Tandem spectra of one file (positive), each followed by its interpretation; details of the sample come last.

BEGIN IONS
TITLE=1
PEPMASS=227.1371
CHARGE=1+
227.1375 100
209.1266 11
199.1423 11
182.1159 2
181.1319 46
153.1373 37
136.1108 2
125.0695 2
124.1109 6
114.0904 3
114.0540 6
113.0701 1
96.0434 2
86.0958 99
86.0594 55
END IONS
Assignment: Ion C11H19N2O3+, likely [M+H]+ of C11H18N2O3; structure open. (p = 0.98). tR 1.6 min.
Structure candidates for C11H18N2O3 [M+H]+, most likely first: CC(C)CC1NC(=O)C2C(O)CCN2C1=O 27%; cyclo(L-Leu-L-4-Hyp), CC(C)CC1NC(=O)C2CC(O)CN2C1=O 12%; cyclo(2-Hydroxy-Pro-Leu), CC(C)CC1NC(=O)C2(O)CCCN2C1=O 9%; CCC(C)C1NC(=O)C2C(O)CCN2C1=O 6%; CC(C)CC1N=C(O)C2CCC(O)N2C1=O 6%; other 40%
Assigned peaks: 227.1375 = C11H19N2O3+ (precursor); 209.1266 = C11H17N2O2+ (H2O lost); 199.1423 = C10H19N2O2+ (CO lost); 181.1319 = C10H17N2O+ (CH2O2 lost); 153.1373 = C9H17N2+ (C2H2O3 lost); 124.1109 = C8H14N+ (C3H5NO3 lost); 114.0540 = C5H8NO2+ (C6H11NO lost); 86.0958 = C5H12N+ (C6H7NO3 lost); 86.0594 = C4H8NO+ (C7H11NO2 lost)

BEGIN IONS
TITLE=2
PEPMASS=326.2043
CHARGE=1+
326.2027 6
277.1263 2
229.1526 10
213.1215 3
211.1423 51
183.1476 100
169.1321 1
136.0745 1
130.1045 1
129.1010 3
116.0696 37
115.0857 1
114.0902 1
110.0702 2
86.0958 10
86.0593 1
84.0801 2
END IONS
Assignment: Ion C16H28N3O4+, likely [M+H]+ of C16H27N3O4; structure open. (p = 1.00). tR 1.7 min.
Structure candidates for C16H27N3O4 [M+H]+, most likely first: Pro-Ile-Pro, CCC(C)C(NC(=O)C1CCCN1)C(=O)N1CCCC1C(=O)O 47%; Pro-Leu-Pro, CC(C)CC(NC(=O)C1CCCN1)C(=O)N1CCCC1C(=O)O 14%; other 39%
Assigned peaks: 326.2027 = C16H28N3O4+ (precursor); 229.1526 = C11H21N2O3+ (C5H7NO lost); 211.1423 = C11H19N2O2+ (C5H9NO2 lost); 183.1476 = C10H19N2O+ (C6H9NO3 lost); 116.0696 = C5H10NO2+; 86.0958 = C5H12N+

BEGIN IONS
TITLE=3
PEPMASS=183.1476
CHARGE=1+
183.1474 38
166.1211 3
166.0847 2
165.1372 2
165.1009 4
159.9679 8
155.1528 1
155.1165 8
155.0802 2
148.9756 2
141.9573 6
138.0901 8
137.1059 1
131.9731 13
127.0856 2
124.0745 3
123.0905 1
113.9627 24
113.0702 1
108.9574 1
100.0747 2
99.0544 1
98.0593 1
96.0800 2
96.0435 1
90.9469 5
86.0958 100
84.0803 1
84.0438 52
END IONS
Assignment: The ion is C10H19N2O+. (p = 0.99). tR 1.7 min.
Assigned peaks: 183.1474 = C10H19N2O+ (precursor); 155.1165 = C8H15N2O+ (C2H4 lost); 138.0901 = C8H12NO+ (C2H7N lost); 86.0958 = C5H12N+ (C5H7NO lost); 84.0438 = C4H6NO+ (C6H13N lost)

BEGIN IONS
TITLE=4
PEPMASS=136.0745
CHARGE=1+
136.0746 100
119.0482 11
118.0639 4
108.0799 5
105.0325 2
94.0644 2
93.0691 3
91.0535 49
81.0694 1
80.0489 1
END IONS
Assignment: The ion is C8H10NO+. (p = 1.00). tR 1.7 min.
Assigned peaks: 136.0746 = C8H10NO+ (precursor); 119.0482 = C8H7O+ (NH3 lost); 118.0639 = C8H8N+ (H2O lost); 108.0799 = C7H10N+ (CO lost); 93.0691 = C7H9+ (HNCO lost); 91.0535 = C7H7+ (CH3NO lost)

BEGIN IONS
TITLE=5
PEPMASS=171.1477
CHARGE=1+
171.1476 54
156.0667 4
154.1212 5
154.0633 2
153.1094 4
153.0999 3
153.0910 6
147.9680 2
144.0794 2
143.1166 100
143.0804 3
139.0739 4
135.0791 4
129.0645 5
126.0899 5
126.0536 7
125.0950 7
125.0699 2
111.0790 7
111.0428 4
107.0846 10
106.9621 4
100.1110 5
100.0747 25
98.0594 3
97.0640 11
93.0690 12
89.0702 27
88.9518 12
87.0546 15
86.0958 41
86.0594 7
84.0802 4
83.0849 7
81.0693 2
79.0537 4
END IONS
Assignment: Ion C9H19N2O+, likely [M+H]+ of C9H18N2O; structure open. (p = 0.85). tR 1.7 min.
Assigned peaks: 171.1476 = C9H19N2O+ (precursor); 154.1212 = C9H16NO+ (NH3 lost); 143.1166 = C7H15N2O+ (C2H4 lost); 126.0899 = C7H12NO+ (C2H7N lost); 125.0950 = C8H13O+ (CH6N2 lost); 111.0790 = C7H11O+ (C2H8N2 lost); 107.0846 = C8H11+ (CH8N2O lost); 100.1110 = C6H14N+ (C3H5NO lost); 100.0747 = C5H10NO+ (C4H9N lost); 97.0640 = C6H9O+ (C3H10N2 lost); 93.0690 = C7H9+ (C2H10N2O lost); 89.0702 = C3H9N2O+ (C6H10 lost); 87.0546 = C3H7N2O+ (C6H12 lost); 86.0958 = C5H12N+ (C4H7NO lost); 86.0594 = C4H8NO+ (C5H11N lost); 84.0802 = C5H10N+ (C4H9NO lost); 83.0849 = C6H11+ (C3H8N2O lost); 79.0537 = C6H7+ (C3H12N2O lost)

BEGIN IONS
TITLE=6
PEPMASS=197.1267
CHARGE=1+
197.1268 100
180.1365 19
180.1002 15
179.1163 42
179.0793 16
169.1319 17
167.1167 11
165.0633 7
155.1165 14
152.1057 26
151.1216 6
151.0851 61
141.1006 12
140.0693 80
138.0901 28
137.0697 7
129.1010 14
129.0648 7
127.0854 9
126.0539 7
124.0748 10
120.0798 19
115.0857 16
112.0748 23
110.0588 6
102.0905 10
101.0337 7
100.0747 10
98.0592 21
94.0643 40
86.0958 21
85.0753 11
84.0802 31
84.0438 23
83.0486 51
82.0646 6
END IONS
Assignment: The ion is C10H17N2O2+. (p = 0.99). tR 1.7 min.
Assigned peaks: 197.1268 = C10H17N2O2+ (precursor); 180.1002 = C10H14NO2+ (NH3 lost); 179.1163 = C10H15N2O+ (H2O lost); 169.1319 = C9H17N2O+ (CO lost); 167.1167 = C9H15N2O+ (CH2O lost); 155.1165 = C8H15N2O+ (C2H2O lost); 152.1057 = C9H14NO+ (CH3NO lost); 151.1216 = C9H15N2+ (CH2O2 lost); 151.0851 = C8H11N2O+ (C2H6O lost); 141.1006 = C7H13N2O+ (C3H4O lost); 140.0693 = C7H10NO2+ (C3H7N lost); 138.0901 = C8H12NO+ (C2H5NO lost); 137.0697 = C7H9N2O+ (C3H8O lost); 129.1010 = C6H13N2O+ (C4H4O lost); 129.0648 = C5H9N2O2+ (C5H8 lost); 127.0854 = C6H11N2O+ (C4H6O lost); 126.0539 = C6H8NO2+ (C4H9N lost); 124.0748 = C7H10NO+ (C3H7NO lost); 120.0798 = C8H10N+ (C2H7NO2 lost); 115.0857 = C5H11N2O+ (C5H6O lost); 112.0748 = C6H10NO+ (C4H7NO lost); 110.0588 = C6H8NO+ (C4H9NO lost); 102.0905 = C5H12NO+ (C5H5NO lost); 101.0337 = C3H5N2O2+ (C7H12 lost); 100.0747 = C5H10NO+ (C5H7NO lost); 98.0592 = C5H8NO+ (C5H9NO lost); 94.0643 = C6H8N+ (C4H9NO2 lost); 86.0958 = C5H12N+ (C5H5NO2 lost); 85.0753 = C4H9N2+ (C6H8O2 lost); 84.0802 = C5H10N+ (C5H7NO2 lost); 84.0438 = C4H6NO+ (C6H11NO lost); 83.0486 = C5H7O+ (C5H10N2O lost); 82.0646 = C5H8N+ (C5H9NO2 lost)

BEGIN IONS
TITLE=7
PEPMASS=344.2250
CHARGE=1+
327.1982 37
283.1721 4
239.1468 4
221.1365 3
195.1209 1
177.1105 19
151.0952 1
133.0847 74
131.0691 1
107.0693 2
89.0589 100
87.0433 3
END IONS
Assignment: Best structure, with high confidence: heptaethylene glycol, OCCOCCOCCOCCOCCOCCOCCO (C14H30O8, [M+NH4]+). (p = 0.96). tR 1.7 min.
Structure candidates for C14H30O8 [M+NH4]+, most likely first: heptaethylene glycol, OCCOCCOCCOCCOCCOCCOCCO 96%; other 4%
Assigned peaks: 327.1982 = C14H31O8+ (NH3 lost); 177.1105 = C8H17O4+ (C6H17NO4 lost); 133.0847 = C6H13O3+; 89.0589 = C4H9O2+

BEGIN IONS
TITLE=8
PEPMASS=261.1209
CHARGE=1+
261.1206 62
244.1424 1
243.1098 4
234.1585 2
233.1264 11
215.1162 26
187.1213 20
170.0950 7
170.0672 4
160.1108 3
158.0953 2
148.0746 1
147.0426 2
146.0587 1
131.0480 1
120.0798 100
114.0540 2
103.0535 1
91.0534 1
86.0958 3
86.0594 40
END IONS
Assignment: Formula C14H16N2O3, ion [M+H]+. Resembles cyclo(-L-Phe-D-6-Hyp) (O=C1C(Cc2ccccc2)NC(=O)C2(O)CCCN12) but not peak for peak; possibly an isomer. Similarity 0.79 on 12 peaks. tR 1.8 min.
Assigned peaks: 261.1206 = C14H17N2O3+ (precursor); 215.1162 = C13H15N2O+ (CH2O2 lost); 187.1213 = C12H15N2+ (C2H2O3 lost); 170.0950 = C12H12N+ (C2H5NO3 lost); 160.1108 = C11H14N+ (C3H3NO3 lost); 148.0746 = C9H10NO+ (C5H7NO2 lost); 146.0587 = C9H8NO+ (C5H9NO2 lost); 131.0480 = C9H7O+ (C5H10N2O2 lost); 120.0798 = C8H10N+ (C6H7NO3 lost); 114.0540 = C5H8NO2+ (C9H9NO lost); 103.0535 = C8H7+ (C6H10N2O3 lost); 91.0534 = C7H7+ (C7H10N2O3 lost); 86.0594 = C4H8NO+ (C10H9NO2 lost)

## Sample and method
Species: Homo sapiens
Acquired on: Q Exactive
Study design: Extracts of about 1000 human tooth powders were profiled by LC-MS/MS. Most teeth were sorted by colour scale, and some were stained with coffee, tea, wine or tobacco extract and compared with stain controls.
Clinical group: no disease reported
Extract: methanol-water (1:1)
Method: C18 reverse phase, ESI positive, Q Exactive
Material: tooth powder
Dataset: phase2 1000 teeth
Accession: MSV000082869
